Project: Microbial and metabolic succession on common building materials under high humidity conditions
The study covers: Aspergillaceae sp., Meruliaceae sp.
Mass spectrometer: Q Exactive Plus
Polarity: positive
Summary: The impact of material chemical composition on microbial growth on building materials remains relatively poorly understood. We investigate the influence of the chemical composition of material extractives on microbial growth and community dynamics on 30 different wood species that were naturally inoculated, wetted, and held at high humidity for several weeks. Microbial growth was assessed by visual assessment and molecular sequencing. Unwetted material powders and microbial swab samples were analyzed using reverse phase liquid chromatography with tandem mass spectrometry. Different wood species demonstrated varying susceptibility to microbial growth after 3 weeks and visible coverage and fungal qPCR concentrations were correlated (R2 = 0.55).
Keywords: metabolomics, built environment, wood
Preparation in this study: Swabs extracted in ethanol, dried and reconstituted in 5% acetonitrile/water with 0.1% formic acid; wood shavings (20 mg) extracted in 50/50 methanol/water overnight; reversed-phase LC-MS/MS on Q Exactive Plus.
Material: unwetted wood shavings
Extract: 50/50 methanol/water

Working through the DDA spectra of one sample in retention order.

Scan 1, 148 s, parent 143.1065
- 55.0545 (14) = C4H7+ loss of C4H8O2
- 57.0701 (12) = C4H9+ loss of C4H6O2
- 69.0335 (11) = C4H5O+ loss of C4H10O
- 71.0491 (100) = C4H7O+ loss of C4H8O
- 73.0647 (15) = C4H9O+ loss of C4H6O
- 79.0541 (11) = C6H7+ loss of C2H8O2
- 83.0491 (16) = C5H7O+ loss of C3H8O
- 83.0854 (19) = C6H11+ loss of C2H4O2
- 84.9596 (48)
- 85.0647 (45) = C5H9O+ loss of C3H6O
- 97.1011 (31) = C7H13+ loss of CH2O2
- 107.0854 (92) = C8H11+ loss of 2 H2O
- 125.0960 (55) = C8H13O+ loss of H2O
- 143.1064 (24) = C8H15O2+ precursor
Result: Ion formula C8H15O2+; adduct and structure open. Confidence 1.00.

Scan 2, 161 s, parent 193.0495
- 59.0493 (30)
- 87.0435 (6)
- 107.9597 (41)
- 111.0077 (6) = C5H3O3+ loss of C5H6O
- 123.0437 (100) = C7H7O2+ loss of C3H2O2
- 129.0183 (15) = C5H5O4+ loss of C5H4
- 133.0647 (6)
- 139.0022 (16)
- 151.9495 (22)
- 161.0595 (16)
- 164.9840 (6)
- 165.0544 (52) = C9H9O3+ loss of CO
- 175.1476 (5)
- 193.0493 (75) = C10H9O4+ precursor
Result: Ion formula C10H9O4+; adduct and structure open. Confidence 1.00.

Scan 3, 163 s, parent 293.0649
- 57.0702 (4)
- 114.8723 (4)
- 115.0388 (25) = C5H7O3+
- 123.0440 (28) = C7H7O2+
- 125.1658 (4)
- 129.0182 (11) = C5H5O4+
- 133.0496 (6)
- 157.0493 (100) = C7H9O4+
- 161.0597 (7) = C10H9O2+
- 165.0540 (6) = C9H9O3+
- 177.0780 (4)
- 219.0985 (4)
- 247.0604 (16) = C13H11O5+ loss of CH2O2
Result: Ion formula C14H13O7+; adduct and structure open. Confidence 0.96.

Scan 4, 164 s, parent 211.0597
- 105.0334 (14) = C7H5O+
- 111.0075 (5) = C5H3O3+
- 123.0438 (100) = C7H7O2+ loss of C3H4O3
- 124.0472 (4)
- 129.0179 (7) = C5H5O4+ loss of C5H6O
- 149.0594 (31) = C9H9O2+ loss of CH2O3
- 150.0309 (5)
- 165.0546 (5) = C9H9O3+ loss of CH2O2
- 167.0700 (13) = C9H11O3+ loss of CO2
- 181.0849 (4)
Result: Ion formula C10H11O5+; adduct and structure open. Confidence 1.00.

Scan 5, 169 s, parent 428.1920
- 98.9844 (4)
- 137.0596 (100) = C8H9O2+
- 147.0441 (10) = C9H7O2+
- 149.0599 (5) = C9H9O2+
- 153.0545 (10) = C8H9O3+
- 161.0589 (24) = C10H9O2+
- 162.0671 (6)
- 177.0543 (3)
- 203.0698 (41) = C12H11O3+
- 221.0809 (14) = C12H13O4+
- 277.0843 (4)
- 285.1141 (3)
- 309.1114 (4) = C19H17O4+
Result: Likely formula C20H26O9 ([M+NH4]+, ion C20H30NO9+). Confidence 0.98.
Structure candidates for C20H26O9 [M+NH4]+, most likely first: COc1cc(C(O)C(CO)Oc2ccc(C(O)C(O)CO)cc2OC)ccc1O, p=49%; something else, p=51%

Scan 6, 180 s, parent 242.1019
- 143.0489 (11) = C10H7O+ loss of CH9NO4
- 161.0596 (68) = C10H9O2+ loss of CH7NO3
- 177.0546 (9) = C10H9O3+ loss of CH7NO2
- 179.0704 (29) = C10H11O3+ loss of CH5NO2
- 189.0548 (9) = C11H9O3+ loss of 2 H2O + NH3
- 196.0275 (5)
- 207.0651 (100) = C11H11O4+ loss of H2O + NH3
- 208.0687 (4)
- 223.0591 (4)
Result: Likely formula C11H12O5 ([M+NH4]+, ion C11H16NO5+). Confidence 0.98.
Structure candidates for C11H12O5 [M+NH4]+, most likely first: 5-(3,4-dihydroxyphenyl)-4-oxopentanoic acid, O=C(O)CCC(=O)Cc1ccc(O)c(O)c1, p=7%; O=C1CCC(Cc2cc(O)c(O)c(O)c2)O1, p=4%; something else, p=89%

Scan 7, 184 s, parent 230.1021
- 70.9577 (5)
- 96.9609 (16)
- 107.0853 (10) = C8H11+
- 113.9634 (6)
- 125.0597 (17) = C7H9O2+
- 128.9504 (5)
- 149.0596 (100) = C9H9O2+ loss of CH7NO3
- 150.0629 (5)
- 153.0545 (100) = C8H9O3+ loss of C2H7NO2
- 167.0703 (26) = C9H11O3+ loss of CH5NO2
- 177.0549 (9) = C10H9O3+ loss of 2 H2O + NH3
- 177.0905 (10)
- 189.0213 (9)
- 195.0647 (48) = C10H11O4+ loss of H2O + NH3
Result: Likely formula C10H12O5 ([M+NH4]+, ion C10H16NO5+). Confidence 0.97.

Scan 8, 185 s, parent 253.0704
- 123.0437 (84) = C7H7O2+
- 137.0233 (5) = C7H5O3+
- 143.0488 (21) = C10H7O+
- 147.0439 (18) = C9H7O2+
- 151.0758 (3)
- 161.0593 (100) = C10H9O2+ loss of C2H4O4
- 162.0627 (7)
- 165.0547 (17) = C9H9O3+ loss of C3H4O3
- 177.0546 (10) = C10H9O3+ loss of C2H4O3
- 179.0698 (45) = C10H11O3+ loss of C2H2O3
- 189.0541 (22) = C11H9O3+ loss of CH2O2 + H2O
- 207.0648 (48) = C11H11O4+ loss of CH2O2
- 217.0499 (4) = C12H9O4+ loss of 2 H2O
Result: Likely formula C12H12O6 ([M+H]+, ion C12H13O6+). Confidence 0.73.

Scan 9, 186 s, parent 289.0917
- 55.0544 (9) = C4H7+
- 83.0490 (33) = C5H7O+
- 95.0493 (8) = C6H7O+
- 107.0493 (8) = C7H7O+
- 119.0852 (42) = C9H11+
- 123.0438 (63) = C7H7O2+
- 135.0440 (23) = C8H7O2+
- 135.0802 (9) = C9H11O+
- 139.0387 (25) = C7H7O3+
- 147.0437 (8) = C9H7O2+
- 161.0594 (66) = C10H9O2+
- 179.0700 (33) = C10H11O3+
- 207.0646 (100) = C11H11O4+ loss of CH6O4
- 208.0683 (28)
Result: Likely formula C12H16O8 ([M+H]+, ion C12H17O8+). Confidence 0.94.
Structure candidates for C12H16O8 [M+H]+, most likely first: 1-methylhept-6-ene-1,2,4,5-tetracarboxylic acid, C=CC(C(=O)O)C(CC(C(=O)O)C(C)C(=O)O)C(=O)O, p=7%; 2-[2,3,4-tris(carboxymethyl)cyclobutyl]acetic acid, O=C(O)CC1C(CC(=O)O)C(CC(=O)O)C1CC(=O)O, p=7%; oct-4-ene-1,2,7,8-tetracarboxylic acid, O=C(O)CC(CC=CCC(CC(=O)O)C(=O)O)C(=O)O, p=4%; something else, p=82%

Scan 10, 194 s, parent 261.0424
- 54.9533 (3)
- 76.8719 (3)
- 89.0233 (5) = C3H5O3+
- 124.0519 (50) = C7H8O2+•
- 128.9394 (4)
- 155.0159 (83) = C7H7O2S+
- 167.0690 (4)
- 171.0109 (100) = C7H7O3S+ loss of C3H6O3
- 172.0185 (9)
- 173.0263 (6) = C7H9O3S+ loss of C3H4O3
- 173.0489 (6)
- 179.0701 (39) = C10H11O3+ loss of H2O3S
- 197.0816 (4)
Result: Likely formula C10H12O6S ([M+H]+, ion C10H13O6S+). Confidence 0.92.

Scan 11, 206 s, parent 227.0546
- 96.9609 (5)
- 99.9692 (8)
- 101.9644 (5)
- 123.0439 (25) = C7H7O2+
- 137.0233 (9) = C7H5O3+ loss of C3H6O3
- 143.9591 (6)
- 145.9294 (11)
- 145.9545 (4)
- 163.0387 (21) = C9H7O3+ loss of CH2O2 + H2O
- 163.9400 (11)
- 167.0700 (6)
- 181.0496 (4) = C9H9O4+ loss of CH2O2
- 191.0336 (100) = C10H7O4+ loss of 2 H2O
- 192.0371 (5)
Result: Likely formula C10H10O6 ([M+H]+, ion C10H11O6+). Confidence 0.97.

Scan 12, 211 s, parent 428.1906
- 98.9840 (12)
- 137.0594 (100) = C8H9O2+
- 138.0632 (4)
- 147.0436 (14) = C9H7O2+
- 149.0596 (4) = C9H9O2+
- 153.0543 (5) = C8H9O3+
- 161.0597 (16) = C10H9O2+
- 162.0676 (5)
- 191.0696 (4) = C11H11O3+
- 203.0701 (35) = C12H11O3+
- 221.0806 (13) = C12H13O4+
- 285.1111 (4) = C17H17O4+
- 297.1114 (4)
- 343.1169 (5) = C19H19O6+ loss of CH11NO3
Result: Likely formula C20H26O9 ([M+NH4]+, ion C20H30NO9+). Confidence 0.99.
Structure candidates for C20H26O9 [M+NH4]+, most likely first: COc1cc(C(O)C(CO)Oc2ccc(C(O)C(O)CO)cc2OC)ccc1O, p=49%; something else, p=51%

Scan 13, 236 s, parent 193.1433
- 59.0493 (100) = C3H7O+
- 107.9596 (14)
- 151.9493 (5)
Result: Likely formula C9H20O4 ([M+H]+, ion C9H21O4+). Class: Organooxygen compounds. Confidence 0.92.
Structure candidates for C9H20O4 [M+H]+, most likely first: 2-[2-(2-hydroxypropoxy)propoxy]propan-1-ol, CC(O)COC(C)COC(C)CO, p=29%; 3-[3-(3-hydroxypropoxy)propoxy]propan-1-ol, OCCCOCCCOCCCO, p=5%; 1-[2-(2-hydroxypropoxy)propoxy]propan-2-ol, CC(O)COCC(C)OCC(C)O, p=3%; something else, p=63%

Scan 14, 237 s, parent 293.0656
- 101.0597 (12)
- 112.9258 (6)
- 117.0711 (6)
- 123.0442 (37) = C7H7O2+
- 129.0184 (10) = C5H5O4+
- 157.0494 (100) = C7H9O4+
- 193.7733 (7)
- 216.9004 (6)
- 247.0624 (7)
Result: Best ion formula, uncertain: C14H13O7+. Confidence 0.80.

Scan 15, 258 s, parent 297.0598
- 123.0078 (18)
- 123.0438 (100) = C7H7O2+
- 147.0442 (7) = C9H7O2+
- 149.0238 (5) = C8H5O3+
- 149.0585 (4)
- 150.0271 (4)
- 160.8686 (4)
- 165.0549 (4)
- 187.0381 (3)
- 205.0495 (15) = C11H9O4+ loss of C2H4O4
- 209.2179 (3)
- 214.9166 (3)
- 215.0341 (3)
- 233.0448 (19) = C12H9O5+ loss of CH2O2 + H2O
Result: Ion formula C13H13O8+; adduct and structure open. Confidence 0.97.

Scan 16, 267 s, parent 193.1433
- 57.0336 (4)
- 59.0493 (100) = C3H7O+
- 60.0525 (4)
- 107.9598 (15)
- 135.0440 (4)
- 151.9493 (8)
Result: Likely formula C9H20O4 ([M+H]+, ion C9H21O4+). Class: Organooxygen compounds. Confidence 0.92.
Structure candidates for C9H20O4 [M+H]+, most likely first: 2-[2-(2-hydroxypropoxy)propoxy]propan-1-ol, CC(O)COC(C)COC(C)CO, p=29%; 3-[3-(3-hydroxypropoxy)propoxy]propan-1-ol, OCCCOCCCOCCCO, p=5%; 1-[2-(2-hydroxypropoxy)propoxy]propan-2-ol, CC(O)COCC(C)OCC(C)O, p=3%; something else, p=63%

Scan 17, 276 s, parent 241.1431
- 59.0494 (46) = C3H7O+
- 69.0698 (14) = C5H9+
- 81.0698 (49) = C6H9+
- 95.0853 (39) = C7H11+
- 97.0646 (27) = C6H9O+
- 103.0753 (100) = C5H11O2+
- 105.0697 (36) = C8H9+
- 119.0856 (21) = C9H11+
- 121.1010 (32) = C9H13+
- 123.1166 (58) = C9H15+
- 159.1171 (53) = C12H15+ loss of CH6O4
- 177.1268 (42) = C12H17O+ loss of CH2O2 + H2O
- 187.1117 (14) = C13H15O+ loss of 3 H2O
- 205.1221 (45) = C13H17O2+ loss of 2 H2O
Result: Ion formula C13H21O4+; adduct and structure open. Confidence 1.00.

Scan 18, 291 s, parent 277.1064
- 97.0646 (8) = C6H9O+
- 115.0389 (26) = C5H7O3+
- 129.0180 (22) = C5H5O4+
- 133.0494 (8) = C5H9O4+
- 139.0025 (6)
- 139.0752 (13) = C8H11O2+
- 149.0961 (5) = C10H13O+
- 157.0493 (100) = C7H9O4+
- 159.1169 (6) = C12H15+
- 173.0955 (7) = C12H13O+
- 187.1127 (7)
- 191.1071 (6) = C12H15O2+ loss of C3H2O3
- 215.1068 (10) = C14H15O2+ loss of CH2O3
- 231.1010 (5) = C14H15O3+ loss of CH2O2
Result: Ion formula C15H17O5+; adduct and structure open. Confidence 0.95.

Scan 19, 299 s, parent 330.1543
- 91.0541 (32) = C7H7+
- 97.0647 (68) = C6H9O+
- 98.9841 (25)
- 137.0596 (25) = C8H9O2+
- 139.0753 (75) = C8H11O2+
- 149.0963 (20) = C10H13O+
- 159.1167 (22) = C12H15+
- 173.0958 (37) = C12H13O+
- 187.1115 (48) = C13H15O+
- 191.1065 (47) = C12H15O2+
- 197.0956 (18) = C14H13O+
- 215.1064 (100) = C14H15O2+
- 231.1016 (38) = C14H15O3+ loss of CH9NO4
- 233.1169 (70) = C14H17O3+ loss of CH7NO4
Result: Likely formula C15H20O7 ([M+NH4]+, ion C15H24NO7+). Confidence 0.99.

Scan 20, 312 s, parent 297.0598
- 105.0334 (100) = C7H5O+
- 106.0363 (10)
- 123.0436 (45) = C7H7O2+
- 149.0233 (30) = C8H5O3+
- 281.0500 (11)
- 288.7178 (9)
Result: Best ion formula, uncertain: C13H13O8+. Confidence 0.60.
Structure candidates, most likely first: 2-benzoyloxypropane-1,2,3-tricarboxylic acid, O=C(O)CC(CC(=O)O)(OC(=O)c1ccccc1)C(=O)O as [M+H]+, p=4%; 2-benzoyloxy-3,4,5-trihydroxyhexanedioic acid, O=C(OC(C(=O)O)C(O)C(O)C(O)C(=O)O)c1ccccc1 as [M+H-H2O]+, p=4%; 2-(2-benzoyloxy-2-oxoethyl)-2-hydroxybutanedioic acid, O=C(O)CC(O)(CC(=O)OC(=O)c1ccccc1)C(=O)O as [M+H]+, p=4%; something else, p=88%

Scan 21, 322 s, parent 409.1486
- 107.0488 (9) = C7H7O+
- 110.0359 (12) = C6H6O2+•
- 125.0594 (100) = C7H9O2+
- 135.0437 (20) = C8H7O2+
- 137.0593 (12) = C8H9O2+
- 149.0595 (33) = C9H9O2+
- 151.0390 (58) = C8H7O3+
- 152.0427 (7)
- 153.0540 (7) = C8H9O3+
- 165.0539 (31) = C9H9O3+
- 167.0701 (13) = C9H11O3+
- 177.0543 (31) = C10H9O3+
- 195.0649 (34) = C10H11O4+
- 213.0753 (8) = C10H13O5+
Result: Likely formula C20H24O9 ([M+H]+, ion C20H25O9+). Confidence 0.87.
Structure candidates for C20H24O9 [M+H]+, most likely first: COc1cc(C(=O)C(CO)Oc2ccc(C(O)C(O)CO)cc2OC)ccc1O (in silico), p=8%; COc1cc(C(O)C(CO)Oc2c(OC)cc(C(=O)CO)cc2OC)ccc1O, p=3%; something else, p=89%

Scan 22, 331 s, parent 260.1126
- 57.0337 (9) = C3H5O+
- 65.0384 (5) = C5H5+
- 93.0332 (12) = C6H5O+
- 111.0440 (9) = C6H7O2+
- 125.0596 (45) = C7H9O2+
- 151.0388 (23) = C8H7O3+
- 154.0257 (5)
- 163.0751 (6) = C10H11O2+ loss of CH7NO4
- 169.0492 (100) = C8H9O4+ loss of C3H9NO2
- 170.0524 (5)
- 173.0492 (6)
- 219.0539 (3)
Result: Likely formula C11H14O6 ([M+NH4]+, ion C11H18NO6+). Confidence 1.00.

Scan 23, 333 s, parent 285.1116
- 76.0627 (6)
- 98.9837 (11)
- 125.0004 (14)
- 137.0598 (7) = C8H9O2+
- 160.9762 (12)
- 161.0589 (12) = C10H9O2+
- 161.0959 (7) = C11H13O+
- 189.1284 (6)
- 221.0603 (13) = C15H9O2+ loss of C2H8O2
- 225.0898 (40) = C15H13O2+ loss of C2H4O2
- 249.1850 (10)
- 253.0853 (100) = C16H13O3+ loss of CH4O
- 254.0905 (9)
- 285.1129 (31) = C17H17O4+ precursor
Result: Ion formula C17H17O4+; adduct and structure open. Confidence 1.00.

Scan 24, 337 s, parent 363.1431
- 121.0280 (6) = C7H5O2+
- 123.0440 (22) = C7H7O2+
- 149.0229 (6) = C8H5O3+
- 167.0703 (100) = C9H11O3+
- 172.0207 (5)
- 193.0500 (10) = C10H9O4+
- 215.7604 (5)
- 224.9942 (5)
Result: Ion formula C19H23O7+; adduct and structure open. Confidence 1.00.

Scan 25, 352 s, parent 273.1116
- 107.0491 (13) = C7H7O+
- 121.0647 (23) = C8H9O+
- 137.0596 (30) = C8H9O2+
- 149.0595 (43) = C9H9O2+
- 151.0750 (22) = C9H11O2+
- 153.0700 (11) = C12H9+
- 181.0641 (52) = C13H9O+ loss of C3H8O3
- 195.0804 (10) = C14H11O+ loss of C2H6O3
- 209.0593 (34) = C14H9O2+ loss of C2H8O2
- 209.9609 (36)
- 213.0904 (100) = C14H13O2+ loss of C2H4O2
- 232.9772 (12)
- 241.0861 (93) = C15H13O3+ loss of CH4O
- 273.1082 (30)
Result: Likely formula C16H16O4 ([M+H]+, ion C16H17O4+). Class: Stilbenes. Confidence 0.91.
Structure candidates for C16H16O4 [M+H]+, most likely first: 3,3'-dimethoxystilbene-4,4'-diol, COc1cc(C=Cc2ccc(O)c(OC)c2)ccc1O, p=9%; COc1ccc(C=Cc2ccc(OC)c(O)c2)cc1O, p=7%; something else, p=84%

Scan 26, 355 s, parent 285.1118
- 62.9995 (8)
- 98.9839 (7)
- 134.8396 (5)
- 137.0588 (7) = C8H9O2+
- 160.9763 (5)
- 161.0593 (21) = C10H9O2+
- 161.0954 (6) = C11H13O+
- 193.0648 (6) = C14H9O+ loss of C3H8O3
- 221.0594 (18) = C15H9O2+ loss of C2H8O2
- 225.0905 (56) = C15H13O2+ loss of C2H4O2
- 253.0852 (100) = C16H13O3+ loss of CH4O
- 254.0889 (8)
- 270.9026 (5)
- 285.1102 (37) = C17H17O4+ precursor
Result: Ion formula C17H17O4+; adduct and structure open. Confidence 1.00.

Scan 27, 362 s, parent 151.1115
- 59.0493 (6) = C3H7O+ loss of C7H8
- 73.0647 (100) = C4H9O+ loss of C6H6
- 89.0595 (60)
- 91.0542 (6) = C7H7+ loss of C3H8O
- 93.0697 (11) = C7H9+ loss of C3H6O
- 105.0697 (4) = C8H9+ loss of C2H6O
- 107.0854 (11) = C8H11+ loss of C2H4O
- 109.0648 (5) = C7H9O+ loss of C3H6
- 117.0907 (19)
- 132.0037 (3)
- 133.1012 (6) = C10H13+ loss of H2O
- 135.1013 (38)
- 151.1116 (5) = C10H15O+ precursor
Result: Ion formula C10H15O+; adduct and structure open. Confidence 1.00.

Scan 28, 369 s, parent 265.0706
- 95.0848 (3)
- 113.0232 (44) = C5H5O3+
- 123.0439 (65) = C7H7O2+
- 127.0388 (24) = C6H7O3+
- 135.0438 (64) = C8H7O2+
- 137.0239 (4)
- 147.0439 (15) = C9H7O2+
- 153.0541 (6) = C8H9O3+
- 155.0336 (100) = C7H7O4+
- 177.0908 (26) = C11H13O2+ loss of C2O4
- 190.0170 (4)
- 265.0705 (7) = C13H13O6+ precursor
Result: Ion formula C13H13O6+; adduct and structure open. Confidence 0.99.

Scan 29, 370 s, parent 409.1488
- 110.0359 (7)
- 125.0597 (100) = C7H9O2+
- 135.0440 (21) = C8H7O2+
- 137.0598 (12) = C8H9O2+
- 149.0599 (25) = C9H9O2+
- 151.0388 (56) = C8H7O3+
- 153.0549 (13) = C8H9O3+
- 163.0386 (6) = C9H7O3+
- 165.0544 (38) = C9H9O3+
- 167.0697 (28) = C9H11O3+
- 177.0546 (37) = C10H9O3+
- 181.0498 (8) = C9H9O4+
- 195.0650 (26) = C10H11O4+
- 213.0760 (27) = C10H13O5+
Result: Likely formula C20H24O9 ([M+H]+, ion C20H25O9+). Confidence 0.87.
Structure candidates for C20H24O9 [M+H]+, most likely first: COc1cc(C(=O)C(CO)Oc2ccc(C(O)C(O)CO)cc2OC)ccc1O (in silico), p=8%; COc1cc(C(O)C(CO)Oc2c(OC)cc(C(=O)CO)cc2OC)ccc1O, p=3%; something else, p=89%

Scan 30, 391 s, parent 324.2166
- 55.0545 (48) = C4H7+
- 71.0127 (11) = C3H3O2+
- 80.0507 (6)
- 83.0490 (100) = C5H7O+
- 97.0282 (6) = C5H5O2+
- 109.0576 (5)
- 123.0441 (10) = C7H7O2+
- 125.0232 (47) = C6H5O3+
- 145.0643 (41) = C10H9O+
- 149.0232 (30) = C8H5O3+
- 261.2593 (5)
Result: Ion formula C18H30NO4+; adduct and structure open. Confidence 0.94.

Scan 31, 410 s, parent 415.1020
- 123.0439 (50) = C7H7O2+
- 127.0388 (100) = C6H7O3+
- 135.0441 (12) = C8H7O2+
- 139.0389 (8) = C7H7O3+
- 149.0237 (6) = C8H5O3+
- 163.0388 (28) = C9H7O3+
- 177.0549 (7) = C10H9O3+
- 229.0503 (7)
- 245.0440 (29) = C13H9O5+
- 247.0600 (27) = C13H11O5+
- 263.0550 (7) = C13H11O6+
- 271.0602 (17) = C15H11O5+
- 275.0545 (32) = C14H11O6+
- 287.0548 (12) = C15H11O6+
Result: Likely formula C21H18O9 ([M+H]+, ion C21H19O9+). Confidence 0.99.
Structure candidates for C21H18O9 [M+H]+, most likely first: Prodelphinidin B6, Oc1cc(O)c(C2c3c(O)cc(O)cc3OC(c3ccc(O)c(O)c3)C2O)c(O)c1, p=47%; Oc1cc(O)cc(OC2c3c(O)cc(O)cc3OC(c3ccc(O)c(O)c3)C2O)c1, p=11%; Oc1cc(O)c(C2c3ccc(O)c(O)c3OC(c3ccc(O)c(O)c3)C2O)c(O)c1, p=5%; O=C1CC(=O)C2C(=O)C1C(c1ccc(O)c(O)c1)C(O)C2c1c(O)cc(O)cc1O, p=4%; something else, p=33%

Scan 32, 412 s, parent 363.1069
- 123.0438 (88) = C7H7O2+
- 139.0387 (5) = C7H7O3+
- 147.0437 (25) = C9H7O2+
- 161.0598 (6) = C10H9O2+
- 163.0387 (43) = C9H7O3+
- 165.0545 (29) = C9H9O3+
- 175.0387 (5) = C10H7O3+
- 177.0546 (6) = C10H9O3+
- 193.0493 (100) = C10H9O4+
- 194.0526 (7)
- 205.0496 (6) = C11H9O4+
- 207.0647 (9) = C11H11O4+
- 211.0599 (14) = C10H11O5+
- 327.0863 (4) = C18H15O6+ loss of 2 H2O
Result: Ion formula C18H19O8+; adduct and structure open. Confidence 1.00.

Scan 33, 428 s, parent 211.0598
- 81.0698 (4)
- 93.0696 (4) = C7H9+
- 105.0334 (14) = C7H5O+
- 133.1012 (4)
- 137.0233 (11) = C7H5O3+ loss of C3H6O2
- 147.0442 (6) = C9H7O2+ loss of CH2O2 + H2O
- 147.1163 (5)
- 149.0597 (28) = C9H9O2+ loss of CH2O3
- 151.0387 (8) = C8H7O3+ loss of C2H4O2
- 165.0544 (19) = C9H9O3+ loss of CH2O2
- 193.0493 (100) = C10H9O4+ loss of H2O
- 193.1220 (5)
- 194.0525 (5)
Result: Likely formula C10H10O5 ([M+H]+, ion C10H11O5+). Confidence 0.85.
